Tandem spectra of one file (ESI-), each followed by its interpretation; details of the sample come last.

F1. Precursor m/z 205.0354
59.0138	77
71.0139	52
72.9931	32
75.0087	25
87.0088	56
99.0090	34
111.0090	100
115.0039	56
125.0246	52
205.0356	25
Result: Composition C7H9O7-; not identified further. Energy setting: 27.5.
Annotated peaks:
59.0138 C2H3O2-
71.0139 C3H3O2-
72.9931 C2HO3-
75.0087 C2H3O3-
87.0088 C3H3O3-
99.0090 C4H3O3-
111.0090 C5H3O3- (C2H6O4 lost)
115.0039 C4H3O4- (C3H6O3 lost)
125.0246 C6H5O3- (CH4O4 lost)
205.0356 C7H9O7- (precursor)

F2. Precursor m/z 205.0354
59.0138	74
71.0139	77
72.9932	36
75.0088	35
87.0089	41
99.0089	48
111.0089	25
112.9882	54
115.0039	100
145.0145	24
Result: Composition C7H9O7-; not identified further. Energy setting: 27.5.
Annotated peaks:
59.0138 C2H3O2-
71.0139 C3H3O2-
72.9932 C2HO3-
75.0088 C2H3O3-
87.0089 C3H3O3-
99.0089 C4H3O3-
111.0089 C5H3O3- (C2H6O4 lost)
112.9882 C4HO4- (C3H8O3 lost)
115.0039 C4H3O4- (C3H6O3 lost)
145.0145 C5H5O5- (C2H4O2 lost)

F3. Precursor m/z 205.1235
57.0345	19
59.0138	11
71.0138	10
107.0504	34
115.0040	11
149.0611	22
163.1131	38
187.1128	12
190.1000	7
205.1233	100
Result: Composition C13H17O2-; not identified further. Energy setting: 27.5.
Annotated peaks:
57.0345 C3H5O-
59.0138 C2H3O2-
71.0138 C3H3O2-
107.0504 C7H7O- (C6H10O lost)
149.0611 C9H9O2- (C4H8 lost)
163.1131 C11H15O- (C2H2O lost)
187.1128 C13H15O- (H2O lost)
190.1000 C12H14O2-•
205.1233 C13H17O2- (precursor)

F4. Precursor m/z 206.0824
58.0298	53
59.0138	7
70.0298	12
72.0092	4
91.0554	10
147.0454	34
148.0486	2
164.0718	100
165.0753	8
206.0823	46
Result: Neutral formula C11H13NO3 ([M-H]-); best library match N-acetylphenylalanine, SMILES C(C)(=O)NC(Cc1ccccc1)C(=O)O. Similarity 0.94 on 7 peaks. Energy setting: 27.5.
Annotated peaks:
58.0298 C2H4NO-
70.0298 C3H4NO-
72.0092 C2H2NO2-
91.0554 C7H7- (*Cc1ccccc1)
147.0454 C9H7O2- (*C(Cc1ccccc1)C(=O)O)
164.0718 C9H10NO2- (C2H2O lost)
206.0823 C11H12NO3- (precursor)

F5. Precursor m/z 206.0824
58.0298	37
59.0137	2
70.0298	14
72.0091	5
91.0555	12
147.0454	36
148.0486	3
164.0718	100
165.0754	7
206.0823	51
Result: Putatively N-acetylphenylalanine (C11H13NO3, [M-H]-): CC(=O)NC(Cc1ccccc1)C(=O)O No standard was run, so an isomer is possible. (Organic acids and derivatives > Carboxylic acids and derivatives). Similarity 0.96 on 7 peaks. Energy setting: 27.5.
Annotated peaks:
58.0298 C2H4NO-
70.0298 C3H4NO-
72.0091 C2H2NO2-
91.0555 C7H7- (*Cc1ccccc1)
147.0454 C9H7O2- (*C(Cc1ccccc1)C(=O)O)
164.0718 C9H10NO2- (C2H2O lost)
206.0823 C11H12NO3- (precursor)

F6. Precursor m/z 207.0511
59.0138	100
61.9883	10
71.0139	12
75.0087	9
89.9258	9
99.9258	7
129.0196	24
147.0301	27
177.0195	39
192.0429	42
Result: Composition C7H11O7-; not identified further. Energy setting: 27.5.
Annotated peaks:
59.0138 C2H3O2-
71.0139 C3H3O2-
75.0087 C2H3O3-
129.0196 C5H5O4- (C2H6O3 lost)
147.0301 C5H7O5- (C2H4O2 lost)

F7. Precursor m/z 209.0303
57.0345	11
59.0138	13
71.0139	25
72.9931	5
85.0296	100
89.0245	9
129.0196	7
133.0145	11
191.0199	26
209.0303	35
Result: C6H10O8, seen as [M-H]-. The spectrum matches Mucic acid, C(=O)(O)C(O)C(O)C(O)C(O)C(=O)O (MSI level 2). Regioisomers cannot be ruled out by MS2. Belongs to Organic oxygen compounds > Organooxygen compounds. Energy setting: 27.5.
Annotated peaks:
57.0345 C3H5O-
59.0138 C2H3O2- acetate or sugar cross-ring ion
71.0139 C3H3O2-
72.9931 C2HO3-
85.0296 C4H5O2-
89.0245 C3H5O3-
129.0196 C5H5O4- (CH4O4 lost)
133.0145 C4H5O5- (*C(O)C(O)C(O)C(=O)O)
191.0199 C6H7O7- (H2O lost)
209.0303 C6H9O8- (precursor)

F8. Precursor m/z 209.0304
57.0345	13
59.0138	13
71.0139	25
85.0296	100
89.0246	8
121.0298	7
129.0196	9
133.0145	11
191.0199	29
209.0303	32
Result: Putatively Mucic acid (C6H10O8, [M-H]-): O=C(O)C(O)C(O)C(O)C(O)C(=O)O. Energy setting: 27.5.
Annotated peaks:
57.0345 C3H5O-
59.0138 C2H3O2- acetate or sugar cross-ring ion
71.0139 C3H3O2-
85.0296 C4H5O2-
89.0246 C3H5O3-
129.0196 C5H5O4- (CH4O4 lost)
133.0145 C4H5O5- (*C(O)C(O)C(O)C(=O)O)
191.0199 C6H7O7- (H2O lost)
209.0303 C6H9O8- (precursor)

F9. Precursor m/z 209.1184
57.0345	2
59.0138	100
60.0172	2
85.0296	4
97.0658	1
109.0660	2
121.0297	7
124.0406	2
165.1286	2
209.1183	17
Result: Level 2: Jasmonic acid | C12H18O3 | [M-H]- | CCC=CCC1C(=O)CCC1CC(=O)O. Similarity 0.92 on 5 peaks. Energy setting: 27.5.
Annotated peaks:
57.0345 C3H5O-
59.0138 C2H3O2- acetate or sugar cross-ring ion
97.0658 C6H9O-
109.0660 C7H9O-
165.1286 C11H17O- (CO2 lost)
209.1183 C12H17O3- (precursor)

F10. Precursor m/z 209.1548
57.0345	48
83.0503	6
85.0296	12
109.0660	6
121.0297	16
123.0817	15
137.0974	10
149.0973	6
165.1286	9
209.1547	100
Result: Composition C13H21O2-; not identified further. Energy setting: 27.5.
Annotated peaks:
57.0345 C3H5O-
83.0503 C5H7O-
85.0296 C4H5O2-
109.0660 C7H9O-
123.0817 C8H11O- (C5H10O lost)
137.0974 C9H13O- (C4H8O lost)
149.0973 C10H13O- (C3H8O lost)
165.1286 C11H17O- (C2H4O lost)
209.1547 C13H21O2- (precursor)

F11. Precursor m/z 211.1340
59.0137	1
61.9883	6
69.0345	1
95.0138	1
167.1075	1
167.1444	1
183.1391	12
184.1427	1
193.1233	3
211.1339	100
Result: Composition C12H19O3-; not identified further. Likely class: Fatty Acyls. Energy setting: 27.5.
Annotated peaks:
59.0137 C2H3O2-
69.0345 C4H5O-
95.0138 C5H3O2-
167.1075 C10H15O2- (C2H4O lost)
167.1444 C11H19O- (CO2 lost)
183.1391 C11H19O2- (CO lost)
193.1233 C12H17O2- (H2O lost)
211.1339 C12H19O3- (precursor)

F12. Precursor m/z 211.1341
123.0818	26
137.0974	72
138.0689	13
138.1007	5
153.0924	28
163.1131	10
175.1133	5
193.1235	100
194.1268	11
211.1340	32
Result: Composition C12H19O3-; not identified further. Energy setting: 27.5.
Annotated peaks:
123.0818 C8H11O- (C4H8O2 lost)
137.0974 C9H13O- (C3H6O2 lost)
138.0689 C8H10O2-•
153.0924 C9H13O2- (C3H6O lost)
163.1131 C11H15O- (CH4O2 lost)
175.1133 C12H15O- (2 H2O lost)
193.1235 C12H17O2- (H2O lost)
211.1340 C12H19O3- (precursor)

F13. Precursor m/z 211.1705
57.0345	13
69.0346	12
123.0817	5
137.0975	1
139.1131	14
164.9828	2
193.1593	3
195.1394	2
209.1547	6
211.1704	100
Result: C13H23O2-; most likely C13H24O2 as [M-H]-. No structure assigned. Energy setting: 27.5.
Annotated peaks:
57.0345 C3H5O-
69.0346 C4H5O-
123.0817 C8H11O- (C5H12O lost)
137.0975 C9H13O- (C4H10O lost)
139.1131 C9H15O- (C4H8O lost)
193.1593 C13H21O- (H2O lost)
195.1394 C12H19O2- (CH4 lost)
211.1704 C13H23O2- (precursor)
Ranked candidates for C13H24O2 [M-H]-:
CC(=O)CCC1C(C)CC(O)CC1(C)C 24%
1,4,4,7a-tetramethyl-2,3,3a,5,6,7-hexahydroindene-1,7-diol, CC1(C)CCC(O)C2(C)C1CCC2(C)O 5%
1,4,4,7a-tetramethyl-3,5,6,7-tetrahydro-2H-indene-1,3a-diol, CC1(C)CCCC2(C)C(C)(O)CCC12O 5%
1,4,4,7a-tetramethyl-2,3,3a,5,6,7-hexahydroindene-1,5-diol, CC1(C)C(O)CCC2(C)C1CCC2(C)O 3%
5-[3-(2-hydroxypropan-2-yl)cyclopentyl]pentan-2-one, CC(=O)CCCC1CCC(C(C)(C)O)C1 3%
other 60%

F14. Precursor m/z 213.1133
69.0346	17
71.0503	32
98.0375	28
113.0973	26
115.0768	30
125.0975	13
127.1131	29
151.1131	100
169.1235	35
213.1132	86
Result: Composition C11H17O4-; not identified further. Energy setting: 27.5.
Annotated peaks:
69.0346 C4H5O-
71.0503 C4H7O-
113.0973 C7H13O-
115.0768 C6H11O2- (C5H6O2 lost)
125.0975 C8H13O- (C3H4O3 lost)
127.1131 C8H15O- (C3H2O3 lost)
151.1131 C10H15O- (CH2O3 lost)
169.1235 C10H17O2- (CO2 lost)
213.1132 C11H17O4- (precursor)

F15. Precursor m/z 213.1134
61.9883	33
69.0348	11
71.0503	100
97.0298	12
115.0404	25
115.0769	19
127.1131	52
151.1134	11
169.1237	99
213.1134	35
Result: Composition C11H17O4-; not identified further. Energy setting: 27.5.
Annotated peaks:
69.0348 C4H5O-
71.0503 C4H7O-
97.0298 C5H5O2-
115.0404 C5H7O3- (C6H10O lost)
115.0769 C6H11O2- (C5H6O2 lost)
127.1131 C8H15O- (C3H2O3 lost)
151.1134 C10H15O- (CH2O3 lost)
169.1237 C10H17O2- (CO2 lost)
213.1134 C11H17O4- (precursor)

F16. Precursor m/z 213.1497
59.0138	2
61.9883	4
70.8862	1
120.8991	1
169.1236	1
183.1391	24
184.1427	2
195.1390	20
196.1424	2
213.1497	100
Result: Composition C12H21O3-; not identified further. Energy setting: 27.5.
Annotated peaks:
59.0138 C2H3O2-
169.1236 C10H17O2- (C2H4O lost)
183.1391 C11H19O2- (CH2O lost)
195.1390 C12H19O2- (H2O lost)
213.1497 C12H21O3- (precursor)

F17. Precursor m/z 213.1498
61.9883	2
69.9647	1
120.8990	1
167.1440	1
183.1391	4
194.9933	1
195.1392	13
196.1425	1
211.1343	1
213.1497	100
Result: Composition C12H21O3-; not identified further. Energy setting: 27.5.
Annotated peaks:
167.1440 C11H19O- (CH2O2 lost)
183.1391 C11H19O2- (CH2O lost)
195.1392 C12H19O2- (H2O lost)
213.1497 C12H21O3- (precursor)

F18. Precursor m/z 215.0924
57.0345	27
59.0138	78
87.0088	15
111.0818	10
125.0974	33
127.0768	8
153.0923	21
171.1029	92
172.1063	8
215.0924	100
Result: C10H15O5-; most likely C10H16O5 as [M-H]-. No structure assigned. Energy setting: 27.5.
Annotated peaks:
57.0345 C3H5O-
59.0138 C2H3O2-
87.0088 C3H3O3-
111.0818 C7H11O-
125.0974 C8H13O- (C2H2O4 lost)
127.0768 C7H11O2- (C3H4O3 lost)
153.0923 C9H13O2- (CH2O3 lost)
171.1029 C9H15O3- (CO2 lost)
215.0924 C10H15O5- (precursor)

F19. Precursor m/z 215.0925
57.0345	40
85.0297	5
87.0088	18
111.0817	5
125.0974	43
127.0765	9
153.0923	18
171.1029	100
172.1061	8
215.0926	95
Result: C10H15O5-; most likely C10H16O5 as [M-H]-. No structure assigned. Energy setting: 27.5.
Annotated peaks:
57.0345 C3H5O-
85.0297 C4H5O2-
87.0088 C3H3O3-
111.0817 C7H11O-
125.0974 C8H13O- (C2H2O4 lost)
127.0765 C7H11O2- (C3H4O3 lost)
153.0923 C9H13O2- (CH2O3 lost)
171.1029 C9H15O3- (CO2 lost)
215.0926 C10H15O5- (precursor)

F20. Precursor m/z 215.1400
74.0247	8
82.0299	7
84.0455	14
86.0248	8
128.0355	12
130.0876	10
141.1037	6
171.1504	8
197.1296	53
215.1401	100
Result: Composition C10H19N2O3-; not identified further. Likely class: Carboxylic acids and derivatives. Energy setting: 27.5.
Annotated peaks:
74.0247 C2H4NO2-
82.0299 C4H4NO-
84.0455 C4H6NO-
86.0248 C3H4NO2-
128.0355 C5H6NO3- (C5H13N lost)
130.0876 C6H12NO2- (C4H7NO lost)
141.1037 C7H13N2O- (C3H6O2 lost)
171.1504 C9H19N2O- (CO2 lost)
197.1296 C10H17N2O2- (H2O lost)
215.1401 C10H19N2O3- (precursor)

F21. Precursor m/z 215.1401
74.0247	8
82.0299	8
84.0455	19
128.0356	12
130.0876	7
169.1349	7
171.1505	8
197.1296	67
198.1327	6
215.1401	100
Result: Composition C10H19N2O3-; not identified further. Energy setting: 27.5.
Annotated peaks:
74.0247 C2H4NO2-
82.0299 C4H4NO-
84.0455 C4H6NO-
128.0356 C5H6NO3- (C5H13N lost)
130.0876 C6H12NO2- (C4H7NO lost)
169.1349 C9H17N2O- (CH2O2 lost)
171.1505 C9H19N2O- (CO2 lost)
197.1296 C10H17N2O2- (H2O lost)
215.1401 C10H19N2O3- (precursor)

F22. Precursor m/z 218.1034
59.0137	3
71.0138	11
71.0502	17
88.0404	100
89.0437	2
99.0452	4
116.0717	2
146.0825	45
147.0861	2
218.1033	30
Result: [M-H]- of pantothenic acid (C9H17NO5); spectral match. CC(C)(CO)C(O)C(=O)NCCC(=O)O. Belongs to Organic oxygen compounds / Organooxygen compounds. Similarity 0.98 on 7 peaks. Energy setting: 27.5.
Annotated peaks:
59.0137 C2H3O2- acetate or sugar cross-ring ion
71.0138 C3H3O2-
71.0502 C4H7O- (*C(C)(C)CO)
88.0404 C3H6NO2-
99.0452 C5H7O2-
116.0717 C5H10NO2-
146.0825 C6H12NO3- (*NC(=O)C(O)C(C)(C)CO)
218.1033 C9H16NO5- (precursor)

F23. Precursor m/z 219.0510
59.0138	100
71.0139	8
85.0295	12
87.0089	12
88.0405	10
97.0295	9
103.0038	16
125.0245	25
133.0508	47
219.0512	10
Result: C8H11O7-; most likely C8H12O7 as [M-H]-. No structure assigned. Energy setting: 27.5.
Annotated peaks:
59.0138 C2H3O2-
71.0139 C3H3O2-
85.0295 C4H5O2-
87.0089 C3H3O3-
97.0295 C5H5O2-
103.0038 C3H3O4-
125.0245 C6H5O3- (C2H6O4 lost)
133.0508 C5H9O4- (C3H2O3 lost)
219.0512 C8H11O7- (precursor)

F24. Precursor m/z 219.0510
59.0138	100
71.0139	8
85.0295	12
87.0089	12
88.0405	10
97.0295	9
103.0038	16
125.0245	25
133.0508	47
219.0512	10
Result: C8H11O7-; most likely C8H12O7 as [M-H]-. No structure assigned. Energy setting: 27.5.
Annotated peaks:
59.0138 C2H3O2-
71.0139 C3H3O2-
85.0295 C4H5O2-
87.0089 C3H3O3-
97.0295 C5H5O2-
103.0038 C3H3O4-
125.0245 C6H5O3- (C2H6O4 lost)
133.0508 C5H9O4- (C3H2O3 lost)
219.0512 C8H11O7- (precursor)

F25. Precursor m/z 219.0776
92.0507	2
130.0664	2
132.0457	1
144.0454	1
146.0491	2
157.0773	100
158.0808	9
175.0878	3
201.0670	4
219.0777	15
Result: C11H11N2O3-; most likely C11H12N2O3 as [M-H]-. No structure assigned. Energy setting: 27.5.
Annotated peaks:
157.0773 C10H9N2- (CH2O3 lost)
219.0777 C11H11N2O3- (precursor)
Ranked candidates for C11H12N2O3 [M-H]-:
O=C(O)C1CC2(O)c3ccccc3NC2N1 30%
Oxindolylalanine, NC(CC1C(=O)Nc2ccccc21)C(=O)O 20%
O=C(O)C1CC2c3ccccc3NOC2N1 6%
other 44%

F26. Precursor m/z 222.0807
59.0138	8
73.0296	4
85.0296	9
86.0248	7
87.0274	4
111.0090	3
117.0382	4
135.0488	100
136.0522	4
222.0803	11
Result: C8H16NO4S-; most likely C8H17NO4S as [M-H]-. No structure assigned. Likely class: Carboxylic acids and derivatives. Energy setting: 27.5.
Annotated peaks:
59.0138 C2H3O2-
85.0296 C4H5O2-
86.0248 C3H4NO2-
117.0382 C5H9OS-
135.0488 C5H11O2S- (C3H5NO2 lost)
222.0803 C8H16NO4S- (precursor)

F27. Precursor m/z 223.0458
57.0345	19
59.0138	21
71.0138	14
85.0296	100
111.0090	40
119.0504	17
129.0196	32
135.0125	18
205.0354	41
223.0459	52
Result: C7H11O8-; most likely C7H12O8 as [M-H]-. No structure assigned. Likely class: Organooxygen compounds. Energy setting: 27.5.
Annotated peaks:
57.0345 C3H5O-
59.0138 C2H3O2-
71.0138 C3H3O2-
85.0296 C4H5O2-
111.0090 C5H3O3-
129.0196 C5H5O4- (C2H6O4 lost)
205.0354 C7H9O7- (H2O lost)
223.0459 C7H11O8- (precursor)
Ranked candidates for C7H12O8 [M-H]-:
2,3,5-trihydroxy-4-methoxyhexanedioic acid, COC(C(O)C(=O)O)C(O)C(O)C(=O)O 40%
2,3,5,6-tetrahydroxyheptanedioic acid, O=C(O)C(O)C(O)CC(O)C(O)C(=O)O 5%
2,3,4,5-tetrahydroxy-3-methylhexanedioic acid, CC(O)(C(O)C(=O)O)C(O)C(O)C(=O)O 4%
2,3,4,5-tetrahydroxy-2-methylhexanedioic acid, CC(O)(C(=O)O)C(O)C(O)C(O)C(=O)O 3%
other 48%

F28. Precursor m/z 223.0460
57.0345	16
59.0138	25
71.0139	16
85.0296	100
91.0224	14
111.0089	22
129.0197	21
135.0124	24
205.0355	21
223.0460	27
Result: C7H11O8-; most likely C7H12O8 as [M-H]-. No structure assigned. Likely class: Organooxygen compounds. Energy setting: 27.5.
Annotated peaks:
57.0345 C3H5O-
59.0138 C2H3O2-
71.0139 C3H3O2-
85.0296 C4H5O2-
111.0089 C5H3O3-
129.0197 C5H5O4- (C2H6O4 lost)
205.0355 C7H9O7- (H2O lost)
223.0460 C7H11O8- (precursor)
Ranked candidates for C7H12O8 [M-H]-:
2,3,5-trihydroxy-4-methoxyhexanedioic acid, COC(C(O)C(=O)O)C(O)C(O)C(=O)O 12%
2,3,4-trihydroxy-5-methoxyhexanedioic acid, COC(C(=O)O)C(O)C(O)C(O)C(=O)O (in silico) 3%
other 85%

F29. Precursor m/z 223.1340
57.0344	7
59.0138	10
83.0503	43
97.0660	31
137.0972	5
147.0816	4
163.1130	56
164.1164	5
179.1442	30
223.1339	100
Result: Composition C13H19O3-; not identified further. Energy setting: 27.5.
Annotated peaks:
57.0344 C3H5O-
59.0138 C2H3O2-
83.0503 C5H7O-
97.0660 C6H9O-
137.0972 C9H13O- (C4H6O2 lost)
147.0816 C10H11O- (C3H8O2 lost)
163.1130 C11H15O- (C2H4O2 lost)
179.1442 C12H19O- (CO2 lost)
223.1339 C13H19O3- (precursor)

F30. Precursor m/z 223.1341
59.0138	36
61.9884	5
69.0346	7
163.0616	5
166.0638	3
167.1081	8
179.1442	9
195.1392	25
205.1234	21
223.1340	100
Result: Composition C13H19O3-; not identified further. Likely class: Fatty Acyls. Energy setting: 27.5.
Annotated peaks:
59.0138 C2H3O2-
69.0346 C4H5O-
167.1081 C10H15O2- (C3H4O lost)
179.1442 C12H19O- (CO2 lost)
195.1392 C12H19O2- (CO lost)
205.1234 C13H17O2- (H2O lost)
223.1340 C13H19O3- (precursor)

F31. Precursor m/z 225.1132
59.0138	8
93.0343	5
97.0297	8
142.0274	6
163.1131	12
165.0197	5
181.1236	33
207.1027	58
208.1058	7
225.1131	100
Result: C12H17O4-; most likely C12H18O4 as [M-H]-. No structure assigned. Energy setting: 27.5.
Annotated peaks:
59.0138 C2H3O2-
93.0343 C6H5O-
97.0297 C5H5O2-
142.0274 C6H6O4-•
163.1131 C11H15O- (CH2O3 lost)
181.1236 C11H17O2- (CO2 lost)
207.1027 C12H15O3- (H2O lost)
225.1131 C12H17O4- (precursor)
Ranked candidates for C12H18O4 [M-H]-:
7-(2-hydroxy-5-oxocyclopenten-1-yl)heptanoic acid, O=C(O)CCCCCCC1=C(O)CCC1=O 16%
6-(2-formyl-5-oxocyclopentyl)hexanoic acid, O=CC1CCC(=O)C1CCCCCC(=O)O 7%
7-(4-hydroxy-5-oxocyclopenten-1-yl)heptanoic acid, O=C(O)CCCCCCC1=CCC(O)C1=O 3%
other 74%

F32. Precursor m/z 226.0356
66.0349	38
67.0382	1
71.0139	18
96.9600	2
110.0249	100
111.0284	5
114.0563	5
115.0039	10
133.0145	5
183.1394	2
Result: C9H8NO6-; most likely C9H9NO6 as [M-H]-. No structure assigned. Likely class: Carboxylic acids and derivatives. Energy setting: 27.5.
Annotated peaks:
66.0349 C4H4N-
71.0139 C3H3O2-
110.0249 C5H4NO2-
115.0039 C4H3O4-
133.0145 C4H5O5- (C5H3NO lost)
Ranked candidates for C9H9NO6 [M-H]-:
O=C(O)CC(OC(=O)c1ccc[nH]1)C(=O)O (in silico) 20%
other 80%

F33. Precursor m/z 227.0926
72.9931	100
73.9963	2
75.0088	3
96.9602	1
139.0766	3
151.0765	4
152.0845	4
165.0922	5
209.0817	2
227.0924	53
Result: C11H15O5-; most likely C11H16O5 as [M-H]-. No structure assigned. Energy setting: 27.5.
Annotated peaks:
72.9931 C2HO3-
165.0922 C10H13O2- (CH2O3 lost)
227.0924 C11H15O5- (precursor)
Ranked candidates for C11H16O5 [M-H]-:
CC1=CC(=O)CC(C)(C)C1(O)C(O)C(=O)O (in silico) 15%
other 85%

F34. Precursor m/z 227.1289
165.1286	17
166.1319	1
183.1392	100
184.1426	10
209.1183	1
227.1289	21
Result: Composition C12H19O4-; not identified further. Energy setting: 27.5.
Annotated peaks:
165.1286 C11H17O- (CH2O3 lost)
183.1392 C11H19O2- (CO2 lost)
227.1289 C12H19O4- (precursor)

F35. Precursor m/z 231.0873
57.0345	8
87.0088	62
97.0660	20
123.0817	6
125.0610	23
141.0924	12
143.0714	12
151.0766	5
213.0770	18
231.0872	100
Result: C10H15O6-; most likely C10H16O6 as [M-H]-. No structure assigned. Energy setting: 27.5.
Annotated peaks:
57.0345 C3H5O-
87.0088 C3H3O3-
97.0660 C6H9O-
123.0817 C8H11O-
125.0610 C7H9O2-
141.0924 C8H13O2- (C2H2O4 lost)
143.0714 C7H11O3- (C3H4O3 lost)
151.0766 C9H11O2- (CH4O4 lost)
213.0770 C10H13O5- (H2O lost)
231.0872 C10H15O6- (precursor)

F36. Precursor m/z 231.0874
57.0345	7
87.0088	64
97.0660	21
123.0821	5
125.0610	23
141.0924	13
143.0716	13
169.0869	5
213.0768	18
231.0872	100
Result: C10H15O6-; most likely C10H16O6 as [M-H]-. No structure assigned. Energy setting: 27.5.
Annotated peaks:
57.0345 C3H5O-
87.0088 C3H3O3-
97.0660 C6H9O-
123.0821 C8H11O-
125.0610 C7H9O2-
141.0924 C8H13O2- (C2H2O4 lost)
143.0716 C7H11O3- (C3H4O3 lost)
169.0869 C9H13O3- (CH2O3 lost)
213.0768 C10H13O5- (H2O lost)
231.0872 C10H15O6- (precursor)

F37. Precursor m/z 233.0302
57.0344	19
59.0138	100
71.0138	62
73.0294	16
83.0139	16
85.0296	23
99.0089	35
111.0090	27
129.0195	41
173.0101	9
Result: C8H9O8-; most likely C8H10O8 as [M-H]-. No structure assigned. Energy setting: 27.5.
Annotated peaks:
57.0344 C3H5O-
59.0138 C2H3O2-
71.0138 C3H3O2-
73.0294 C3H5O2-
83.0139 C4H3O2-
85.0296 C4H5O2-
99.0089 C4H3O3-
111.0090 C5H3O3-
129.0195 C5H5O4-
173.0101 C6H5O6- (C2H4O2 lost)

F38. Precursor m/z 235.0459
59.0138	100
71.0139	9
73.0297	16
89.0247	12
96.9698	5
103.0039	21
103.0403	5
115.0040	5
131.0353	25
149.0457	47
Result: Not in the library, but it fragments like 4-[(E)-3-(3,4-dihydroxyphenyl)prop-2-enoyl]oxy-2,3-dihydroxy-2-methylbutanoic acid (CC(O)(C(=O)O)C(O)COC(=O)C=Cc1ccc(O)c(O)c1) offset by -76.0313 = -C6H4. That gives C8H12O8 ([M-H]-). Treat the relationship as a lead only. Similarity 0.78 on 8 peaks. Energy setting: 27.5.
Annotated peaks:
59.0138 C2H3O2-
71.0139 C3H3O2-
73.0297 C3H5O2-
89.0247 C3H5O3-
103.0039 C3H3O4-
103.0403 C4H7O3-
131.0353 C5H7O4-
149.0457 C5H9O5- (C3H2O3 lost)

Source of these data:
Source given for the study: Pithecellobium dulce
MS platform: Q Exactive
Dataset: Reference metabolome of Pithecellobium dulce, several tissues, redundant spectra removed
